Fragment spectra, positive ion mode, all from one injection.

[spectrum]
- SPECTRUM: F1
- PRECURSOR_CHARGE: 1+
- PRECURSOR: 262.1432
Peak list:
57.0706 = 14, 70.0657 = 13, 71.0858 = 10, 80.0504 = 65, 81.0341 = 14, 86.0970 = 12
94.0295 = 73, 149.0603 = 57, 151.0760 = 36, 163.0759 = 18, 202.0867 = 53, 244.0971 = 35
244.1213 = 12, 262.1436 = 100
The ion is C15H20NO3+. It comes off at 771 s.
Peaks:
  m/z 57.0706 C4H9+
  m/z 70.0657 C4H8N+
  m/z 71.0858 C5H11+
  m/z 80.0504 C5H6N+
  m/z 81.0341 C5H5O+
  m/z 86.0970 C5H12N+
  m/z 94.0295 C5H4NO+
  m/z 149.0603 C9H9O2+
  m/z 151.0760 C9H11O2+
  m/z 163.0759 C10H11O2+ loss of C5H9NO
  m/z 202.0867 C12H12NO2+ loss of C3H8O
  m/z 262.1436 C15H20NO3+ (precursor)

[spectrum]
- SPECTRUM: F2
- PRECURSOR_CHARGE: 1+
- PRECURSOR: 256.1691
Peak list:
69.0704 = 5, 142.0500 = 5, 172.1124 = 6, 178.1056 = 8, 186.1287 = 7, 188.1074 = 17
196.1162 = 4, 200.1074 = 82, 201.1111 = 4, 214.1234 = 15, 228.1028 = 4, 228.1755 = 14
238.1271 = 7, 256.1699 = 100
The ion is C17H22NO+. It comes off at 771 s.
Peaks:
  m/z 69.0704 C5H9+
  m/z 172.1124 C12H14N+ loss of C5H8O
  m/z 186.1287 C13H16N+ loss of C4H6O
  m/z 188.1074 C12H14NO+ loss of C5H8
  m/z 200.1074 C13H14NO+ loss of C4H8
  m/z 214.1234 C14H16NO+ loss of C3H6
  m/z 228.1755 C16H22N+ loss of CO
  m/z 256.1699 C17H22NO+ (precursor)

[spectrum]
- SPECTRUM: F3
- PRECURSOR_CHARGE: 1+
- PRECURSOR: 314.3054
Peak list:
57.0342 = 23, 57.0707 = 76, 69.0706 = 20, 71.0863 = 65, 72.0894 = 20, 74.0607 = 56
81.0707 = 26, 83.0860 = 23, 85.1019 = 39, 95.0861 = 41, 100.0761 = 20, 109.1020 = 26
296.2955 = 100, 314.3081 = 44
The ion is C19H40NO2+. It comes off at 772 s.
Peaks:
  m/z 57.0342 C3H5O+
  m/z 57.0707 C4H9+
  m/z 69.0706 C5H9+
  m/z 71.0863 C5H11+
  m/z 74.0607 C3H8NO+
  m/z 81.0707 C6H9+
  m/z 83.0860 C6H11+
  m/z 85.1019 C6H13+
  m/z 95.0861 C7H11+
  m/z 100.0761 C5H10NO+
  m/z 109.1020 C8H13+
  m/z 296.2955 C19H38NO+ loss of H2O
  m/z 314.3081 C19H40NO2+ (precursor)

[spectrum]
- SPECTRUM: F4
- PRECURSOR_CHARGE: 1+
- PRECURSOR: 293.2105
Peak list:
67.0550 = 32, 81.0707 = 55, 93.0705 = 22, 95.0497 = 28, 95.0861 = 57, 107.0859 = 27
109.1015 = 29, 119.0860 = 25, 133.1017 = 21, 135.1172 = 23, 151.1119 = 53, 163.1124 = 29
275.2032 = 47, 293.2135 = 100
The ion is C18H29O3+. It comes off at 772 s.
Peaks:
  m/z 67.0550 C5H7+
  m/z 81.0707 C6H9+
  m/z 93.0705 C7H9+
  m/z 95.0497 C6H7O+
  m/z 95.0861 C7H11+
  m/z 107.0859 C8H11+
  m/z 109.1015 C8H13+
  m/z 119.0860 C9H11+
  m/z 133.1017 C10H13+
  m/z 135.1172 C10H15+
  m/z 151.1119 C10H15O+
  m/z 163.1124 C11H15O+
  m/z 293.2135 C18H29O3+ (precursor)

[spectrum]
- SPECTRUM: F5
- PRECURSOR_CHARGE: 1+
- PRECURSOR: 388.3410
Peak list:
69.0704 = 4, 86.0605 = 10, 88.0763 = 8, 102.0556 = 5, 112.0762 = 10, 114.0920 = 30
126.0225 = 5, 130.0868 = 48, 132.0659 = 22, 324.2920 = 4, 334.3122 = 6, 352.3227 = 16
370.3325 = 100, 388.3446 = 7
Likely formula C22H45NO4 ([M+H]+, ion C22H46NO4+). It comes off at 772 s.
Peaks:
  m/z 69.0704 C5H9+
  m/z 86.0605 C4H8NO+
  m/z 88.0763 C4H10NO+
  m/z 102.0556 C4H8NO2+
  m/z 112.0762 C6H10NO+
  m/z 114.0920 C6H12NO+
  m/z 130.0868 C6H12NO2+
  m/z 132.0659 C5H10NO3+
  m/z 324.2920 C20H38NO2+ loss of C2H8O2
  m/z 334.3122 C22H40NO+ loss of 3 H2O
  m/z 352.3227 C22H42NO2+ loss of 2 H2O
  m/z 370.3325 C22H44NO3+ loss of H2O
  m/z 388.3446 C22H46NO4+ (precursor)

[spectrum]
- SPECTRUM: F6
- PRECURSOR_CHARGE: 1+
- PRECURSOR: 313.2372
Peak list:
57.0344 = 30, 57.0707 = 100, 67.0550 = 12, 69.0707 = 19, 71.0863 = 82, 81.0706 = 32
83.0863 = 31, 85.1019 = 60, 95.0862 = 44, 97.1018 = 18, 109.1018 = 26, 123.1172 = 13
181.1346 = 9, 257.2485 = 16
The ion is C18H33O4+. It comes off at 772 s.
Peaks:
  m/z 57.0344 C3H5O+
  m/z 57.0707 C4H9+
  m/z 67.0550 C5H7+
  m/z 69.0707 C5H9+
  m/z 71.0863 C5H11+
  m/z 81.0706 C6H9+
  m/z 83.0863 C6H11+
  m/z 85.1019 C6H13+
  m/z 95.0862 C7H11+
  m/z 97.1018 C7H13+
  m/z 109.1018 C8H13+
  m/z 123.1172 C9H15+
  m/z 257.2485 C16H33O2+ loss of C2O2

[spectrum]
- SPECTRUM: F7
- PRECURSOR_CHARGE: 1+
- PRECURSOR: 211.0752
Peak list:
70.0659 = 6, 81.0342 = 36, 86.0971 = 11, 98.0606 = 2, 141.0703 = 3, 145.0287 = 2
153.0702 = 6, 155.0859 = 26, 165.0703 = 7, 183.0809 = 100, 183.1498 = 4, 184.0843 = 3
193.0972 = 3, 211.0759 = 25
Precursor ion composition C14H11O2+; no structure assigned. It comes off at 772 s.
Peaks:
  m/z 81.0342 C5H5O+
  m/z 153.0702 C12H9+ loss of C2H2O2
  m/z 155.0859 C12H11+ loss of C2O2
  m/z 165.0703 C13H9+ loss of CH2O2
  m/z 183.0809 C13H11O+ loss of CO
  m/z 211.0759 C14H11O2+ (precursor)

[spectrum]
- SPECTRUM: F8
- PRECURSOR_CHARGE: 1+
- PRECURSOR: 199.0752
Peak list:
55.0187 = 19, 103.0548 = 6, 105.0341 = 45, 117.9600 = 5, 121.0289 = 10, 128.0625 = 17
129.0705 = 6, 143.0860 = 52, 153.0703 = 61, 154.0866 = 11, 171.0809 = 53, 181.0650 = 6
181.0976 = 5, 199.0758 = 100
The ion is C13H11O2+. It comes off at 775 s.
Peaks:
  m/z 55.0187 C3H3O+
  m/z 103.0548 C8H7+ loss of C5H4O2
  m/z 105.0341 C7H5O+ loss of C6H6O
  m/z 121.0289 C7H5O2+ loss of C6H6
  m/z 128.0625 C10H8+•
  m/z 129.0705 C10H9+ loss of C3H2O2
  m/z 143.0860 C11H11+ loss of C2O2
  m/z 153.0703 C12H9+ loss of CH2O2
  m/z 171.0809 C12H11O+ loss of CO
  m/z 181.0650 C13H9O+ loss of H2O
  m/z 199.0758 C13H11O2+ (precursor)

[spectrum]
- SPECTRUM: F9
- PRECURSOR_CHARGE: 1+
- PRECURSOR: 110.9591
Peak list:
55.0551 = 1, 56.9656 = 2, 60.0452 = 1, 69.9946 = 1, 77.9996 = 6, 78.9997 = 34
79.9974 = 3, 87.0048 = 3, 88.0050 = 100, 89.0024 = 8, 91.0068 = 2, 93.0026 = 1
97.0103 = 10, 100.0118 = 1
Unassigned. It comes off at 775 s.

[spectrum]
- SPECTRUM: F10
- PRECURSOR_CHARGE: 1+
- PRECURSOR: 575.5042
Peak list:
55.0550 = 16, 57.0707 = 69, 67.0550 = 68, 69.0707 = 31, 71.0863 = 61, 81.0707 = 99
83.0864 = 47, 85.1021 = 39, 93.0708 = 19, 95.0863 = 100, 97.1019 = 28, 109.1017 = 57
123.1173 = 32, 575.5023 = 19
Likely formula C37H68O5 ([M+H-H2O]+, ion C37H67O4+). It comes off at 776 s.
Peaks:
  m/z 55.0550 C4H7+
  m/z 57.0707 C4H9+
  m/z 67.0550 C5H7+
  m/z 69.0707 C5H9+
  m/z 71.0863 C5H11+
  m/z 81.0707 C6H9+
  m/z 83.0864 C6H11+
  m/z 85.1021 C6H13+
  m/z 93.0708 C7H9+
  m/z 95.0863 C7H11+
  m/z 97.1019 C7H13+
  m/z 109.1017 C8H13+
  m/z 123.1173 C9H15+
  m/z 575.5023 C37H67O4+ (precursor)

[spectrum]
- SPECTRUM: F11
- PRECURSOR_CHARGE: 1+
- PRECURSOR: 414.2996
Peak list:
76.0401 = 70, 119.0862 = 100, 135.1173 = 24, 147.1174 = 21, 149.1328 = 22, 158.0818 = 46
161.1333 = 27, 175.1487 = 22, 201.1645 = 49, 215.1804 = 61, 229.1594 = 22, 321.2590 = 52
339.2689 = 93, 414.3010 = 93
Level 2: Glycoursodeoxycholic acid | C26H43NO5 | [M+H-2H2O]+ | CC(CCC(=O)NCC(=O)O)C1CCC2C3C(O)CC4CC(O)CCC4(C)C3CCC12C Stereochemistry is not determined. It comes off at 776 s.
Peaks:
  m/z 76.0401 C2H6NO2+
  m/z 119.0862 C9H11+
  m/z 135.1173 C10H15+
  m/z 147.1174 C11H15+
  m/z 149.1328 C11H17+
  m/z 158.0818 C7H12NO3+ (piece *C(C)CCC(=O)NCC(=O)O)
  m/z 161.1333 C12H17+
  m/z 175.1487 C13H19+
  m/z 201.1645 C15H21+
  m/z 215.1804 C16H23+
  m/z 229.1594 C16H21O+
  m/z 321.2590 C24H33+ loss of C2H7NO3
  m/z 339.2689 C24H35O+ loss of C2H5NO2
  m/z 414.3010 C26H40NO3+ (precursor)

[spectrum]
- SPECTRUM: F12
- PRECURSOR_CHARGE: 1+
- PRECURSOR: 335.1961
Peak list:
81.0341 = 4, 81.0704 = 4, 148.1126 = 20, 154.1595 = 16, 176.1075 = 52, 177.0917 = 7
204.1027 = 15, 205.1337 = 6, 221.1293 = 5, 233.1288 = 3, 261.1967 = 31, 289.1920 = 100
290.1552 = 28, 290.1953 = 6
Best ion formula, uncertain: C18H27N2O4+. It comes off at 777 s.
Peaks:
  m/z 81.0341 C5H5O+
  m/z 148.1126 C10H14N+
  m/z 154.1595 C10H20N+
  m/z 176.1075 C11H14NO+
  m/z 177.0917 C11H13O2+
  m/z 204.1027 C12H14NO2+
  m/z 205.1337 C12H17N2O+
  m/z 221.1293 C12H17N2O2+
  m/z 261.1967 C16H25N2O+ loss of C2H2O3
  m/z 289.1920 C17H25N2O2+ loss of CH2O2

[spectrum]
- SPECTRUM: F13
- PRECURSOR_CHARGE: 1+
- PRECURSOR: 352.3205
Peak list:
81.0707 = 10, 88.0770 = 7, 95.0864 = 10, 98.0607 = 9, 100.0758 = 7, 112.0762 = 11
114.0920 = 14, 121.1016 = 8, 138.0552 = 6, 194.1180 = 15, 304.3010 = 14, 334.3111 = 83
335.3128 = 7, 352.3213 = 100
The ion is C22H42NO2+. It comes off at 778 s.
Peaks:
  m/z 81.0707 C6H9+
  m/z 88.0770 C4H10NO+
  m/z 95.0864 C7H11+
  m/z 98.0607 C5H8NO+
  m/z 100.0758 C5H10NO+
  m/z 112.0762 C6H10NO+
  m/z 114.0920 C6H12NO+
  m/z 121.1016 C9H13+
  m/z 304.3010 C21H38N+ loss of CH4O2
  m/z 334.3111 C22H40NO+ loss of H2O
  m/z 352.3213 C22H42NO2+ (precursor)

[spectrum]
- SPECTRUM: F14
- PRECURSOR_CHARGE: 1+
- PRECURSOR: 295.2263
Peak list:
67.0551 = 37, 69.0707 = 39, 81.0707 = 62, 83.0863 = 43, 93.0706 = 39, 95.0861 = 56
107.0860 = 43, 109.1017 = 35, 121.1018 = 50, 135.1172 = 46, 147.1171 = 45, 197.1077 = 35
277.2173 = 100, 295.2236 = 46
The ion is C18H31O3+. It comes off at 779 s.
Peaks:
  m/z 67.0551 C5H7+
  m/z 69.0707 C5H9+
  m/z 81.0707 C6H9+
  m/z 83.0863 C6H11+
  m/z 93.0706 C7H9+
  m/z 95.0861 C7H11+
  m/z 107.0860 C8H11+
  m/z 109.1017 C8H13+
  m/z 121.1018 C9H13+
  m/z 135.1172 C10H15+
  m/z 147.1171 C11H15+
  m/z 277.2173 C18H29O2+ loss of H2O

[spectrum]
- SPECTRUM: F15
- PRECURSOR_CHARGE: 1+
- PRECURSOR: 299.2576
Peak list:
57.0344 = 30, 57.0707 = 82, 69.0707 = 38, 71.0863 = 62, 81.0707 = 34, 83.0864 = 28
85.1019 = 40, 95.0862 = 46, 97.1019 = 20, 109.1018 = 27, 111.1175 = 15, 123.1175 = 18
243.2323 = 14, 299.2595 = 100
The ion is C18H35O3+. It comes off at 780 s.
Peaks:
  m/z 57.0344 C3H5O+
  m/z 57.0707 C4H9+
  m/z 69.0707 C5H9+
  m/z 71.0863 C5H11+
  m/z 81.0707 C6H9+
  m/z 83.0864 C6H11+
  m/z 85.1019 C6H13+
  m/z 95.0862 C7H11+
  m/z 97.1019 C7H13+
  m/z 109.1018 C8H13+
  m/z 111.1175 C8H15+
  m/z 123.1175 C9H15+
  m/z 243.2323 C15H31O2+ loss of C3H4O
  m/z 299.2595 C18H35O3+ (precursor)

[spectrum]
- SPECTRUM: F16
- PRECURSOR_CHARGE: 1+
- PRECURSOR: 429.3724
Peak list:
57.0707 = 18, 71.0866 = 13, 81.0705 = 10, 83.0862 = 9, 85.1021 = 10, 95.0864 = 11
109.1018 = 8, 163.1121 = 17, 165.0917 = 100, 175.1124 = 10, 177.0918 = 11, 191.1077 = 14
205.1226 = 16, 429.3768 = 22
The ion is C29H49O2+. It comes off at 780 s.
Peaks:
  m/z 57.0707 C4H9+
  m/z 71.0866 C5H11+
  m/z 81.0705 C6H9+
  m/z 83.0862 C6H11+
  m/z 85.1021 C6H13+
  m/z 95.0864 C7H11+
  m/z 109.1018 C8H13+
  m/z 163.1121 C11H15O+
  m/z 165.0917 C10H13O2+
  m/z 175.1124 C12H15O+
  m/z 177.0918 C11H13O2+
  m/z 191.1077 C12H15O2+
  m/z 205.1226 C13H17O2+
  m/z 429.3768 C29H49O2+ (precursor)

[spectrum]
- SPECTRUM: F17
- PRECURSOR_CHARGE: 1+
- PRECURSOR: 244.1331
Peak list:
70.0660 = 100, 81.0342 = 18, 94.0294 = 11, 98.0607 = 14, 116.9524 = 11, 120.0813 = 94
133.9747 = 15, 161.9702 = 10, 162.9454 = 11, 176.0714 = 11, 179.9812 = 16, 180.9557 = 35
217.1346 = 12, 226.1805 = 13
The ion is C15H18NO2+. It comes off at 782 s.
Peaks:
  m/z 70.0660 C4H8N+
  m/z 81.0342 C5H5O+
  m/z 94.0294 C5H4NO+
  m/z 98.0607 C5H8NO+
  m/z 120.0813 C8H10N+
  m/z 176.0714 C10H10NO2+ loss of C5H8

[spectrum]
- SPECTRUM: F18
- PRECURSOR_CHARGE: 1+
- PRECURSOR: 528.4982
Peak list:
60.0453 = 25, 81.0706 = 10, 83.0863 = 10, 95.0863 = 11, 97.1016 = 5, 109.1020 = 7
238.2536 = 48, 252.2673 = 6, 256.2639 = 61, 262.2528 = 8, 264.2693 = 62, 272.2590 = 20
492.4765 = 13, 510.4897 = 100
Likely formula C32H65NO4 ([M+H]+, ion C32H66NO4+). It comes off at 782 s.
Peaks:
  m/z 60.0453 C2H6NO+
  m/z 81.0706 C6H9+
  m/z 83.0863 C6H11+
  m/z 95.0863 C7H11+
  m/z 97.1016 C7H13+
  m/z 109.1020 C8H13+
  m/z 238.2536 C16H32N+
  m/z 256.2639 C16H34NO+
  m/z 264.2693 C18H34N+
  m/z 272.2590 C16H34NO2+
  m/z 510.4897 C32H64NO3+ loss of H2O

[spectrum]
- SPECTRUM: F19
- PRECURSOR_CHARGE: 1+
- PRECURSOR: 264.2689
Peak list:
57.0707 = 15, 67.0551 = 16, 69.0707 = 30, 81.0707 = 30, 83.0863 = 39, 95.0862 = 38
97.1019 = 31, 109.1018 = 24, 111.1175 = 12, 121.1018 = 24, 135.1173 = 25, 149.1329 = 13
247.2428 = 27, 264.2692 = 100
The ion is C18H34N+. Possibly formed in the source. It comes off at 782 s.
Peaks:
  m/z 57.0707 C4H9+
  m/z 67.0551 C5H7+
  m/z 69.0707 C5H9+
  m/z 81.0707 C6H9+
  m/z 83.0863 C6H11+
  m/z 95.0862 C7H11+
  m/z 97.1019 C7H13+
  m/z 109.1018 C8H13+
  m/z 111.1175 C8H15+
  m/z 121.1018 C9H13+
  m/z 135.1173 C10H15+
  m/z 149.1329 C11H17+
  m/z 247.2428 C18H31+ loss of NH3
  m/z 264.2692 C18H34N+ (precursor)

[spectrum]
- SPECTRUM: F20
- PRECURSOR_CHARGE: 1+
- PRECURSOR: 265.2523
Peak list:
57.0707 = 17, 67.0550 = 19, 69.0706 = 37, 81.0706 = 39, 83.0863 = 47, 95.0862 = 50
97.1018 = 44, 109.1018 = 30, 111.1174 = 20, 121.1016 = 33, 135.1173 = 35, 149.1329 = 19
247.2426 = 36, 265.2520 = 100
Unknown. It comes off at 783 s.

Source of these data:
Source given for the study: cereal vinegar sediment (food)
MS platform: Q Exactive HF-X
Sample: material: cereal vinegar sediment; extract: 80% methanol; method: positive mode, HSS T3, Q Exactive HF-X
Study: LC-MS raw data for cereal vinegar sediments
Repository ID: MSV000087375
